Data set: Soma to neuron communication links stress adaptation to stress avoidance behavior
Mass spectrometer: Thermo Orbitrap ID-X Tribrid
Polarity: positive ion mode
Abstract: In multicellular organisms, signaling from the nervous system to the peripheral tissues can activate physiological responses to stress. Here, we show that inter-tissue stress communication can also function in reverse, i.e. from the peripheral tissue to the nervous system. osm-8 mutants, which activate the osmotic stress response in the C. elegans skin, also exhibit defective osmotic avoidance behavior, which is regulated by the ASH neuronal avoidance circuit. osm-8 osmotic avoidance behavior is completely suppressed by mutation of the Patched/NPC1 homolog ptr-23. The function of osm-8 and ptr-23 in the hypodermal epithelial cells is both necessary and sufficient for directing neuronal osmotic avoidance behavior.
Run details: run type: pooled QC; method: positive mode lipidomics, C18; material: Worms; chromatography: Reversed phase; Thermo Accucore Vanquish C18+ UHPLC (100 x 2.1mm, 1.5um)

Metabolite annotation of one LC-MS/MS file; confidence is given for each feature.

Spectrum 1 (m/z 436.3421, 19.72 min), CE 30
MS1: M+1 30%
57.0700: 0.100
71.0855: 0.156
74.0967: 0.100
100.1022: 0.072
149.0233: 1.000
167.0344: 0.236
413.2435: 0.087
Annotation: Ion C26H46NO4+, likely [M+NH4]+ of C26H42O4; structure open. Class: Benzene and substituted derivatives.
Fragment ions: 167.0344 = C8H7O4+; 149.0233 = C8H5O3+; 71.0855 = C5H11+; 57.0700 = C4H9+

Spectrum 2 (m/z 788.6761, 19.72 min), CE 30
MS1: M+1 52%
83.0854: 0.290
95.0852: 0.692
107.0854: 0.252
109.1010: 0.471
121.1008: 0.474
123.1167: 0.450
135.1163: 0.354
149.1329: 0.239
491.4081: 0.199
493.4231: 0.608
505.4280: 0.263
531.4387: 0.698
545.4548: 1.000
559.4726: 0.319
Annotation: Ion formula C49H90NO6+; adduct and structure open. Class: Glycerolipids.
Fragment ions: 559.4726 = C36H63O4+; 545.4548 = C35H61O4+; 531.4387 = C34H59O4+; 493.4231 = C31H57O4+; 491.4081 = C31H55O4+; 149.1329 = C11H17+; 135.1163 = C10H15+; 123.1167 = C9H15+; 121.1008 = C9H13+; 109.1010 = C8H13+; 107.0854 = C8H11+; 95.0852 = C7H11+; 83.0854 = C6H11+

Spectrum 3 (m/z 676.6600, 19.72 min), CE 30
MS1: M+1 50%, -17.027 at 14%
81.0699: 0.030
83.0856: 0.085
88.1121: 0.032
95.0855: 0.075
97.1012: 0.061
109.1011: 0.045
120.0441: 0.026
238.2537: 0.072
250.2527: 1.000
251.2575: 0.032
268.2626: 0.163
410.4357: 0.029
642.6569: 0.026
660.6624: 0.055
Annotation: Ion formula C44H86NO3+; adduct and structure open. Class: Sphingolipids.
Fragment ions: 268.2626 = C17H34NO+; 250.2527 = C17H32N+; 109.1011 = C8H13+; 97.1012 = C7H13+; 95.0855 = C7H11+; 83.0856 = C6H11+

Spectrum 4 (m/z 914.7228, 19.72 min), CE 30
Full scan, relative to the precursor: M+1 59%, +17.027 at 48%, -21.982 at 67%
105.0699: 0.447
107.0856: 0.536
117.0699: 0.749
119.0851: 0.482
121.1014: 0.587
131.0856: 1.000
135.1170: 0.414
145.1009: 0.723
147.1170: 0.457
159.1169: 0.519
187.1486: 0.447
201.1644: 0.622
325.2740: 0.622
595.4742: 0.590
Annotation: Ion formula C59H96NO6+; adduct and structure open. Class: Glycerolipids.
Fragment ions: 595.4742 = C42H61NO+•; 325.2740 = C20H37O3+; 201.1644 = C15H21+; 187.1486 = C14H19+; 159.1169 = C12H15+; 147.1170 = C11H15+; 145.1009 = C11H13+; 135.1170 = C10H15+; 131.0856 = C10H11+; 121.1014 = C9H13+; 119.0851 = C9H11+; 117.0699 = C9H9+; 107.0856 = C8H11+; 105.0699 = C8H9+

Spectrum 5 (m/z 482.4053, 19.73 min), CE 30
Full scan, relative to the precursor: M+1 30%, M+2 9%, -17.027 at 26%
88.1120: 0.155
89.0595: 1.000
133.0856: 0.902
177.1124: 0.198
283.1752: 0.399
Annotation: Ion C25H56NO7+, likely [M+NH4]+ of C25H52O7; structure open. Class: Organooxygen compounds.
Possible structures for C25H52O7 [M+NH4]+ (probability): CCCCCCCCCCCCCOCCOCCOCCOCCOCCOCCO: 28%; CCCCCCCCCCCC(C)OCCOCCOCCOCCOCCOCCO (in silico): 6%; something else: 66%
Fragment ions: 283.1752 = C12H27O7+ loss of C13H29N

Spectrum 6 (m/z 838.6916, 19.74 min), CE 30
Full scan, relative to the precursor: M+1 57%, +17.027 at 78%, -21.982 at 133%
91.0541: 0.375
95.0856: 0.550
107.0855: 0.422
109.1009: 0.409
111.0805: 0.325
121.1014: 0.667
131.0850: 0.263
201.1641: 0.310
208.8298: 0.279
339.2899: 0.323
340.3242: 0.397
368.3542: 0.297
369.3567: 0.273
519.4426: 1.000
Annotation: Ion formula C53H92NO6+; adduct and structure open. Class: Glycerolipids.
Fragment ions: 519.4426 = C36H57NO+•; 201.1641 = C15H21+; 131.0850 = C10H11+; 121.1014 = C9H13+; 111.0805 = C7H11O+; 109.1009 = C8H13+; 107.0855 = C8H11+; 95.0856 = C7H11+; 91.0541 = C7H7+

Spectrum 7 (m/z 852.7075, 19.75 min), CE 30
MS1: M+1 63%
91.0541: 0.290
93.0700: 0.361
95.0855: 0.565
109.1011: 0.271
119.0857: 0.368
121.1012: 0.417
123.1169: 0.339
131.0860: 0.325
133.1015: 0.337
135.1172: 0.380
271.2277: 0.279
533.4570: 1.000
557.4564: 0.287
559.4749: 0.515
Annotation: Ion formula C54H94NO6+; adduct and structure open. Class: Glycerolipids.
Fragment ions: 559.4749 = C39H61NO+•; 557.4564 = C36H61O4+; 533.4570 = C34H61O4+; 135.1172 = C10H15+; 133.1015 = C10H13+; 131.0860 = C10H11+; 123.1169 = C9H15+; 121.1012 = C9H13+; 119.0857 = C9H11+; 109.1011 = C8H13+; 95.0855 = C7H11+; 93.0700 = C7H9+; 91.0541 = C7H7+

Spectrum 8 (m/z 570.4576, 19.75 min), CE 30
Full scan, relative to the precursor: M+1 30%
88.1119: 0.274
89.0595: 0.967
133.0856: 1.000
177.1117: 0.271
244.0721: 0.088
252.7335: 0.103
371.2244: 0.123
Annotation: Ion formula C29H64NO9+; adduct and structure open. Class: Organooxygen compounds.
Fragment ions: 177.1117 = C8H17O4+; 133.0856 = C6H13O3+; 89.0595 = C4H9O2+

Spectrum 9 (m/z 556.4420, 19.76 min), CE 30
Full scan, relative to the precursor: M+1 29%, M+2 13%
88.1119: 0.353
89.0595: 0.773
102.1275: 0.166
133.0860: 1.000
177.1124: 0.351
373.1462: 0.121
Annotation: Ion formula C28H62NO9+; adduct and structure open. Class: Organooxygen compounds.
Fragment ions: 177.1124 = C8H17O4+; 133.0860 = C6H13O3+; 89.0595 = C4H9O2+

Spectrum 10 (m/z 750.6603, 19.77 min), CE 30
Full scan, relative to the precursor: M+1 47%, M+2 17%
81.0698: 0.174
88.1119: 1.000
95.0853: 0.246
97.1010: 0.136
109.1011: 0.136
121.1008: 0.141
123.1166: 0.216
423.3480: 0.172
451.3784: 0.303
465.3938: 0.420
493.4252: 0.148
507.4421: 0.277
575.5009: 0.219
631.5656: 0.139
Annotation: Ion formula C46H88NO6+; adduct and structure open. Class: Glycerolipids.
Fragment ions: 631.5656 = C41H75O4+ loss of C5H13NO2; 575.5009 = C37H67O4+ loss of C9H21NO2; 493.4252 = C31H57O4+; 465.3938 = C29H53O4+; 451.3784 = C28H51O4+; 123.1166 = C9H15+; 121.1008 = C9H13+; 109.1011 = C8H13+; 97.1010 = C7H13+; 95.0853 = C7H11+; 81.0698 = C6H9+

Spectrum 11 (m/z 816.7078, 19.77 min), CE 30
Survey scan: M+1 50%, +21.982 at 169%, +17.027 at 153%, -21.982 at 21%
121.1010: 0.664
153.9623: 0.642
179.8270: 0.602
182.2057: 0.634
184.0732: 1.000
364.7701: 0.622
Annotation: No annotation.

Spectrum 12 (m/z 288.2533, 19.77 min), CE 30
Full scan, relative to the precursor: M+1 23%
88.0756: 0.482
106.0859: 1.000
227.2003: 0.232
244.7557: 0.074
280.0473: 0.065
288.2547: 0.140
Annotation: [M+H]+ of C16H33NO3: Lauryl diethanolamide, CCCCCCCCCCCC(=O)N(CCO)CCO, or an isomer much like it. Class: Fatty Acyls.
Possible structures for C16H33NO3 [M+H]+ (probability): Lauryl diethanolamide, CCCCCCCCCCCC(=O)N(CCO)CCO: 16%; something else: 84%
Fragment ions: 288.2547 = C16H34NO3+ (precursor); 227.2003 = C14H27O2+ loss of C2H7NO; 106.0859 = C4H12NO2+ loss of C12H22O; 88.0756 = C4H10NO+

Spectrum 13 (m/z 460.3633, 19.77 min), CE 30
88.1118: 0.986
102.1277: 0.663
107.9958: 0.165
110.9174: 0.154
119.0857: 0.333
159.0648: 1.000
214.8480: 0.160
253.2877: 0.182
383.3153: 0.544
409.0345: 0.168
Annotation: Ion formula C25H50NO6+; adduct and structure open.
Fragment ions: 383.3153 = C23H43O4+ loss of C2H7NO2; 253.2877 = C18H37+; 159.0648 = C7H11O4+; 119.0857 = C9H11+

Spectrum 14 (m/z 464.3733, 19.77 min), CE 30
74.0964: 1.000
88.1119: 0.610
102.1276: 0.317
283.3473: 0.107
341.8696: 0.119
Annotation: Ion formula C28H50NO4+; adduct and structure open.
Fragment ions: 102.1276 = C6H16N+; 88.1119 = C5H14N+; 74.0964 = C4H12N+

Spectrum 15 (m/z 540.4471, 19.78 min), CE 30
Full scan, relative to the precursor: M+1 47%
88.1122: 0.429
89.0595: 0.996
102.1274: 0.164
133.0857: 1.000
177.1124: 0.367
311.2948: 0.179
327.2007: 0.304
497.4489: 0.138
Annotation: Ion formula C28H62NO8+; adduct and structure open. Class: Organooxygen compounds.
Fragment ions: 327.2007 = C14H31O8+

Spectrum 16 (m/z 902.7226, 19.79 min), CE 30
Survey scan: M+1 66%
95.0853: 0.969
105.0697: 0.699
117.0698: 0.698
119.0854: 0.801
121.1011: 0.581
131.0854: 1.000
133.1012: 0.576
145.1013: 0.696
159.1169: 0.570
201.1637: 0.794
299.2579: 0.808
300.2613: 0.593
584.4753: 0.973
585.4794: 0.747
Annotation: Tentative composition C58H96NO6+.
Fragment ions: 299.2579 = C18H35O3+; 201.1637 = C15H21+; 159.1169 = C12H15+; 145.1013 = C11H13+; 133.1012 = C10H13+; 131.0854 = C10H11+; 121.1011 = C9H13+; 119.0854 = C9H11+; 117.0698 = C9H9+; 105.0697 = C8H9+; 95.0853 = C7H11+

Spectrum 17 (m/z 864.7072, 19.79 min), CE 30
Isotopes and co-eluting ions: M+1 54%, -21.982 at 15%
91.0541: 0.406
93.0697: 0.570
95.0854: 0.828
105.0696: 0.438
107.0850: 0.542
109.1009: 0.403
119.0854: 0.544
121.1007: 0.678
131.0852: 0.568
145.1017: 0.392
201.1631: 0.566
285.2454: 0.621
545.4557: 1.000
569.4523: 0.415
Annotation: Ion formula C55H94NO6+; adduct and structure open. Class: Glycerolipids.
Fragment ions: 545.4557 = C35H61O4+; 285.2454 = C20H31N+•; 201.1631 = C15H21+; 145.1017 = C11H13+; 131.0852 = C10H11+; 121.1007 = C9H13+; 119.0854 = C9H11+; 109.1009 = C8H13+; 107.0850 = C8H11+; 105.0696 = C8H9+; 95.0854 = C7H11+; 93.0697 = C7H9+; 91.0541 = C7H7+

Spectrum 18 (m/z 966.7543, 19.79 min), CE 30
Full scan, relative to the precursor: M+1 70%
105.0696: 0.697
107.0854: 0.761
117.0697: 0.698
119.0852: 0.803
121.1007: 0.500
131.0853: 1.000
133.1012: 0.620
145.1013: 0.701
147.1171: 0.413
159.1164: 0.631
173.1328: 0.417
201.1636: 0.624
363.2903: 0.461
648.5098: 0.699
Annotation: Ion C63H100NO6+, likely [M+NH4]+ of C63H96O6; structure open. Class: Glycerolipids.
Fragment ions: 648.5098 = C43H68O4+•; 201.1636 = C15H21+; 173.1328 = C13H17+; 159.1164 = C12H15+; 147.1171 = C11H15+; 145.1013 = C11H13+; 133.1012 = C10H13+; 131.0853 = C10H11+; 121.1007 = C9H13+; 119.0852 = C9H11+; 117.0697 = C9H9+; 107.0854 = C8H11+; 105.0696 = C8H9+

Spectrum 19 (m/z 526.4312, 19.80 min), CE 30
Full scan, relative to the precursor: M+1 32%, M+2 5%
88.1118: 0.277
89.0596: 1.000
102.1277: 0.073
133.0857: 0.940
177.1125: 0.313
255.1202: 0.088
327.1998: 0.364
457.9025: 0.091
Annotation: Ion formula C27H60NO8+; adduct and structure open. Class: Organooxygen compounds.

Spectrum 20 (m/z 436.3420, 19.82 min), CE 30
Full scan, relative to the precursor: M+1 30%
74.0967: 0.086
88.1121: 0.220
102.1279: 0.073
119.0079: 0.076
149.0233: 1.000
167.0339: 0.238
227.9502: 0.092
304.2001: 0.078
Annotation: Ion formula C26H46NO4+; adduct and structure open. Class: Benzene and substituted derivatives.
Fragment ions: 167.0339 = C8H7O4+; 149.0233 = C8H5O3+
